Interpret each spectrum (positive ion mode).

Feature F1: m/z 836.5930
836.595 / 1000 [precursor]; 133.089 / 225; 819.576 / 172; 221.142 / 118; 820.574 / 118; 177.112 / 117 [C8H17O4+]; 141.164 / 55 [C10H21+]; 265.167 / 49; 273.242 / 38 [C16H33O3+]; 133.079 / 35; 558.315 / 28; 118.102 / 26; 89.061 / 23 [C4H9O2+]; 820.525 / 23
Annotation: Ion formula C40H86NO16+; adduct and structure open. Likely class: Organooxygen compounds. It comes off at 9.7 min.

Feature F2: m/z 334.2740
95.085 / 1000 [C7H11+]; 81.068 / 490; 109.102 / 401 [C8H13+]; 166.126 / 266; 107.090 / 256; 69.070 / 251 [C5H9+]; 79.052 / 247; 93.069 / 232 [C7H9+]; 110.058 / 208 [C6H8NO+]; 261.224 / 184 [C18H29O+ (loss of C3H7NO)]; 121.100 / 183 [C9H13+]; 107.083 / 177; 83.088 / 173; 154.127 / 172
Annotation: Ion formula C21H36NO2+; adduct and structure open. It comes off at 11.9 min.

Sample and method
Source given for the study: cover crops
Preparation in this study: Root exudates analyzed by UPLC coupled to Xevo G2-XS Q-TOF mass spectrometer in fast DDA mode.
Study design: Root exudates of about 19 cover crop species were profiled by untapped LC-MS/MS in data-dependent acquisition mode. Each species has about three replicates, alongside pooled QC and blank samples. The design supports comparing exudate profiles between species.
This injection: material: root exudate
Dataset: CoverCrop RootExudates LCMS/MS DDA
Repository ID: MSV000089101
